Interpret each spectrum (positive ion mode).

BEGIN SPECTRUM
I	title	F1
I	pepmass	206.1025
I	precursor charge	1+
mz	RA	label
82.065	11	C5H8N+
83.049	29	C5H7O+
84.045	28	C4H6NO+
85.029	26	C4H5O2+
86.060	13	C4H8NO+
88.076	9	C4H10NO+
96.044	4	C5H6NO+
97.029	6	C5H5O2+
98.060	10	C5H8NO+
99.044	4	C5H7O2+
100.076	6	C5H10NO+
110.060	24	C6H8NO+ loss of C2H8O4
111.044	66	C6H7O2+ loss of C2H9NO3
112.076	5	C6H10NO+ loss of C2H6O4
113.060	13	C6H9O2+ loss of C2H7NO3
114.055	8	C5H8NO2+ loss of C3H8O3
116.071	4
126.055	35	C6H8NO2+ loss of C2H8O3
128.071	100	C6H10NO2+ loss of C2H6O3
128.951	4
129.055	11	C6H9O3+ loss of C2H7NO2
132.102	5	C6H14NO2+ loss of C2H2O3
146.081	25	C6H12NO3+ loss of C2H4O2
152.071	12	C8H10NO2+ loss of 3 H2O
156.065	7	C7H10NO3+ loss of CH6O2
170.081	94	C8H12NO3+ loss of 2 H2O
174.113	6
188.092	40	C8H14NO4+ loss of H2O
END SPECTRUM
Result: Ion C8H16NO5+, likely [M+H]+ of C8H15NO5; structure open. (p = 0.95). Eluted at 48 s.

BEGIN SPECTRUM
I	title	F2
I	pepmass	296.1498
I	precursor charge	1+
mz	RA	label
97.029	5	C5H5O2+
99.044	4	C5H7O2+
105.070	4	C8H9+
116.071	4	C5H10NO2+
127.039	5	C6H7O3+
132.081	4	C9H10N+
133.065	3	C9H9O+
144.066	6	C6H10NO3+
149.096	12	C10H13O+
160.076	4	C10H10NO+
164.092	9	C6H14NO4+
165.091	13	C10H13O2+
178.086	5	C10H12NO2+
191.107	8	C12H15O2+
192.102	9	C11H14NO2+
204.086	3	C8H14NO5+ loss of C7H8
208.133	8	C12H18NO2+ loss of C3H4O3
232.134	3	C14H18NO2+ loss of CH2O2 + H2O
236.165	4
238.107	9	C12H16NO4+ loss of C3H6O
250.106	3
250.144	22	C14H20NO3+ loss of CH2O2
254.140	3	C13H20NO4+ loss of C2H2O
278.066	3
278.103	7
279.097	4
279.134	6
296.149	100	C15H22NO5+ (precursor)
END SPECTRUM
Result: Ion C15H22NO5+, likely [M+H]+ of C15H21NO5; structure open. (p = 0.93). Eluted at 44 s.

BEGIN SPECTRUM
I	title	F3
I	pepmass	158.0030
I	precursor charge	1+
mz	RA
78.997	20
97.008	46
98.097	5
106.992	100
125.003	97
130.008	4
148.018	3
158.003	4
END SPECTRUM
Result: Unassigned. Eluted at 33 s.

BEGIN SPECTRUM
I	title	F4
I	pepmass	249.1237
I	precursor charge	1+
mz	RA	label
127.075	100	C7H11O2+
203.118	3
216.090	3
217.097	3
231.113	39	C13H15N2O2+ loss of H2O
231.147	3
249.124	41	C13H17N2O3+ (precursor)
END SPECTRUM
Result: Composition C13H17N2O3+; not identified further. (p = 0.99). Eluted at 41 s.

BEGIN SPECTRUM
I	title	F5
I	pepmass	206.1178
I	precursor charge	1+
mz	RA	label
82.065	6	C5H8N+
83.049	16	C5H7O+
84.045	16	C4H6NO+
85.029	16	C4H5O2+
86.060	6	C4H8NO+
88.076	7	C4H10NO+
97.029	3	C5H5O2+
98.060	6	C5H8NO+
99.044	3	C5H7O2+
100.076	5	C5H10NO+
110.060	13	C6H8NO+ loss of C6H8O
111.044	39	C6H7O2+ loss of C6H9N
112.076	4	C6H10NO+ loss of C6H6O
113.060	4	C6H9O2+ loss of C6H7N
114.055	4	C5H8NO2+ loss of C7H8
116.071	3	C5H10NO2+ loss of C7H6
126.055	19	C6H8NO2+ loss of C6H8
128.071	58	C6H10NO2+ loss of C6H6
129.055	7
132.102	5
146.081	15
152.071	7	C8H10NO2+ loss of C4H6
156.066	3
170.081	53
174.113	4
188.092	25
188.127	3
206.118	100	C12H16NO2+ (precursor)
END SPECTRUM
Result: Composition C12H16NO2+; not identified further. (p = 0.97). Eluted at 47 s.

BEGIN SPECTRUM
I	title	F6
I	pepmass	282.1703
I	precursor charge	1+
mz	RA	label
84.081	1	C5H10N+
97.029	1	C5H5O2+
127.040	1	C6H7O3+
136.062	1
139.039	1	C7H7O3+
149.096	1	C10H13O+
151.076	1	C9H11O2+
178.086	2	C10H12NO2+
182.154	1	C11H20NO+
194.118	2	C11H16NO2+ loss of C4H8O2
204.102	1	C12H14NO2+ loss of C3H10O2
208.133	1	C12H18NO2+ loss of C3H6O2
218.118	1	C13H16NO2+ loss of C2H8O2
222.112	1
222.149	3	C13H20NO2+ loss of C2H4O2
224.092	2	C11H14NO4+ loss of C4H10
229.070	1
232.098	1
236.129	4	C13H18NO3+ loss of C2H6O
236.164	1
246.112	1
246.132	2
250.105	1
250.146	1
264.120	4
264.160	3	C15H22NO3+ loss of H2O
265.119	1
282.170	100	C15H24NO4+ (precursor)
END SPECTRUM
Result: Composition C15H24NO4+; not identified further. (p = 0.98). Eluted at 40 s.

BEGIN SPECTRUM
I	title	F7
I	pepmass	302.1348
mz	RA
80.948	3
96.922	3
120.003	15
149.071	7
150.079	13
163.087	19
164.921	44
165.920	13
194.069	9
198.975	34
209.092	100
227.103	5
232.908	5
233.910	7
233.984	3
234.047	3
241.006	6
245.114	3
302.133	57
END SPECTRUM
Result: Unassigned. Eluted at 37 s.

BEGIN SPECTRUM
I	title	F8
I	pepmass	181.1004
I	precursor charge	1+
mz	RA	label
96.995	10
111.968	6
117.055	4
120.048	9	C4H10NOS+ loss of C2H7NO
138.058	6	C4H12NO2S+ loss of C2H5N
145.079	22	C6H13N2S+ loss of 2 H2O
146.063	100	C6H12NOS+ loss of H2O + NH3
163.090	5	C6H15N2OS+ loss of H2O
164.074	81	C6H14NO2S+ loss of NH3
181.101	21	C6H17N2O2S+ (precursor)
END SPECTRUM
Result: Ion C6H17N2O2S+, likely [M+H]+ of C6H16N2O2S; structure open. (p = 0.77). Eluted at 34 s.

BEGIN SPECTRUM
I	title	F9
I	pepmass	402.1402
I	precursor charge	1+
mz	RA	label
81.034	18	C5H5O+
85.029	50	C4H5O2+
97.029	36	C5H5O2+
99.044	24	C5H7O2+
109.029	28	C6H5O2+
111.044	24	C6H7O2+
127.039	49	C6H7O3+
145.050	23	C6H9O4+
155.034	23	C7H7O4+
187.061	27	C8H11O5+
205.071	31	C8H13O6+
229.086	18	C14H13O3+
231.102	20	C14H15O3+
257.082	26
259.096	20	C15H15O4+
275.092	25	C15H15O5+
285.077	18	C16H13O5+
293.103	19	C15H17O6+
303.087	53	C16H15O6+ loss of CH9NO4
303.122	21
321.098	73	C16H17O7+ loss of CH7NO3
331.082	30	C17H15O7+ loss of H9NO3
331.118	18
339.111	24
349.092	65	C17H17O8+ loss of 2 H2O + NH3
349.129	27
367.102	100	C17H19O9+ loss of H2O + NH3
385.113	55	C17H21O10+ loss of NH3
END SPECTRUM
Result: Ion C17H24NO10+, likely [M+NH4]+ of C17H20O10; structure open. (p = 0.97). Eluted at 46 s.

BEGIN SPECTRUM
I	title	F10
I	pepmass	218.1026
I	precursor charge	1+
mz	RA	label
83.049	8	C5H7O+
84.045	24	C4H6NO+
85.029	34	C4H5O2+
96.045	13	C5H6NO+
97.028	6	C5H5O2+
98.060	25	C5H8NO+
99.044	10	C5H7O2+
108.045	11	C6H6NO+
109.028	8	C6H5O2+
111.044	15	C6H7O2+
112.076	7	C6H10NO+
116.071	6	C5H10NO2+
126.055	54	C6H8NO2+ loss of C3H8O3
128.071	6	C6H10NO2+ loss of C3H6O3
138.055	100	C7H8NO2+ loss of C2H8O3
140.071	26	C7H10NO2+ loss of C2H6O3
141.055	12	C7H9O3+ loss of C2H7NO2
144.066	6	C6H10NO3+ loss of C3H6O2
150.055	5	C8H8NO2+ loss of CH8O3
155.107	10
158.082	32	C7H12NO3+ loss of C2H4O2
159.065	8	C7H11O4+ loss of C2H5NO
168.066	22	C8H10NO3+ loss of CH6O2
182.081	29	C9H12NO3+ loss of 2 H2O
183.102	7
200.092	18	C9H14NO4+ loss of H2O
201.112	6
218.101	11	C9H16NO5+ (precursor)
END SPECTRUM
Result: Composition C9H16NO5+; not identified further. (p = 1.00). Eluted at 49 s.

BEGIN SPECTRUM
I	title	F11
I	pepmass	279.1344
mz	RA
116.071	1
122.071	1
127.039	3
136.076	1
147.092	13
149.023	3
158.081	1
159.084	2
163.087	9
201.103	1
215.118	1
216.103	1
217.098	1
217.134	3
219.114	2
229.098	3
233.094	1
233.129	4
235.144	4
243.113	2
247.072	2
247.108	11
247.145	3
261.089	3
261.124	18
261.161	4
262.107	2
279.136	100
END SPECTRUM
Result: No confident match or formula. Eluted at 41 s.

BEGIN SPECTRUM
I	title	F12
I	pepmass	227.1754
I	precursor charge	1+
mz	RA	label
83.086	6	C6H11+
93.070	2
95.086	2
97.065	2
100.112	100	C6H14N+
107.086	3
117.138	3
121.065	3
121.101	3
125.060	2
135.117	4
149.096	3
167.070	4
167.107	4	C10H15O2+ loss of C2H8N2
181.086	3
209.165	35	C12H21N2O+ loss of H2O
227.176	55	C12H23N2O2+ (precursor)
END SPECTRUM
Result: Composition C12H23N2O2+; not identified further. (p = 1.00). Eluted at 25 s.

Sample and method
Source given for the study: Ocean Environmental Samples
Mass spectrometer: Q Exactive
Method: Q Exactive
Project: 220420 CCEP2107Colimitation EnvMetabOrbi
